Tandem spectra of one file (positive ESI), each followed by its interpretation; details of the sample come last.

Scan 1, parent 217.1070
mass=83.0497; h=16; id=C5H7O+
mass=89.0602; h=11; id=C4H9O2+
mass=101.0602; h=12; id=C5H9O2+
mass=111.0444; h=61; id=C6H7O2+
mass=127.0756; h=4; id=C7H11O2+ (loss of C3H6O3)
mass=129.0547; h=18; id=C6H9O3+ (loss of C4H8O2)
mass=155.0703; h=100; id=C8H11O3+ (loss of C2H6O2)
mass=173.0809; h=93; id=C8H13O4+ (loss of C2H4O)
mass=199.0965; h=10; id=C10H15O4+ (loss of H2O)
mass=217.1070; h=78; id=C10H17O5+ precursor
Call: Composition C10H17O5+; not identified further. Confidence 0.99. It comes off at 278 s.

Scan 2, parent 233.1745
mass=81.0705; h=22; id=C6H9+
mass=83.0862; h=9; id=C6H11+
mass=85.0653; h=8; id=C5H9O+
mass=99.0809; h=100; id=C6H11O+
mass=157.1224; h=15; id=C9H17O2+ (loss of C3H8O2)
mass=233.1751; h=5; id=C12H25O4+ precursor
Call: Composition C12H25O4+; not identified further. Confidence 0.99. It comes off at 282 s.

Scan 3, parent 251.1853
mass=79.0548; h=5; id=C6H7+
mass=81.0705; h=31; id=C6H9+
mass=83.0861; h=8; id=C6H11+
mass=85.0654; h=9; id=C5H9O+
mass=87.0446; h=6; id=C4H7O2+
mass=99.0809; h=100; id=C6H11O+
mass=117.0913; h=14; id=C6H13O2+
mass=143.1067; h=6
mass=157.1223; h=18; id=C9H17O2+ (loss of C3H10O3)
mass=175.1329; h=9; id=C9H19O3+ (loss of C3H8O2)
mass=233.1514; h=6
mass=233.1752; h=6; id=C12H25O4+ (loss of H2O)
mass=251.1856; h=13; id=C12H27O5+ precursor
Call: Ion C12H27O5+, likely [M+H]+ of C12H26O5; structure open. Confidence 0.98. It comes off at 287 s.
Candidates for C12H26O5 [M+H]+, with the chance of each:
  2,2'-(Oxydimethanediyl)bis(2-ethylpropane-1,3-diol), CCC(CO)(CO)COCC(CC)(CO)CO (0.06)
  CCC(CO)(COCC(C)O)COCC(C)O (in silico) (0.06)
  not listed (0.88)

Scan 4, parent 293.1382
mass=79.0550; h=10; id=C6H7+
mass=81.0341; h=8; id=C5H5O+
mass=91.0547; h=15; id=C7H7+
mass=93.0704; h=19; id=C7H9+
mass=107.0495; h=27; id=C7H7O+
mass=107.0858; h=9; id=C8H11+
mass=117.0702; h=26; id=C9H9+
mass=121.0650; h=11; id=C8H9O+
mass=135.0806; h=100; id=C9H11O+
mass=145.0648; h=28; id=C10H9O+
mass=163.0754; h=54; id=C10H11O2+
mass=181.0859; h=20; id=C10H13O3+
mass=257.1168; h=6
mass=293.1370; h=26; id=C16H21O5+ precursor
Call: Composition C16H21O5+; not identified further. Confidence 0.97. It comes off at 279 s.

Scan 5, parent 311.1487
mass=79.0548; h=5; id=C6H7+
mass=81.0341; h=5; id=C5H5O+
mass=91.0547; h=13; id=C7H7+
mass=93.0704; h=15; id=C7H9+
mass=107.0495; h=26; id=C7H7O+
mass=107.0860; h=6; id=C8H11+
mass=117.0702; h=22; id=C9H9+
mass=121.0650; h=7; id=C8H9O+
mass=135.0806; h=100; id=C9H11O+
mass=145.0648; h=29; id=C10H9O+
mass=153.0910; h=5; id=C9H13O2+
mass=163.0754; h=57; id=C10H11O2+
mass=181.0859; h=40; id=C10H13O3+
mass=311.1461; h=10; id=C16H23O6+ precursor
Call: Ion C16H23O6+, likely [M+H]+ of C16H22O6; structure open. Confidence 0.70. It comes off at 277 s.

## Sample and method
Source: Pseudo-nitzschia antarctica
Acquired on: Q Exactive
Study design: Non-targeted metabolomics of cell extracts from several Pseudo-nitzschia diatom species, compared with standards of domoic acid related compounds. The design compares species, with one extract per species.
Material: cell extract
Extract: 20% methanol
Method: Q Exactive, positive mode, top5 DDA
Title: Pseudonitzschia Cell Extracts 191228
Tags: Pseudo-Nitzschia, Metabolomics, GNPS
Accession: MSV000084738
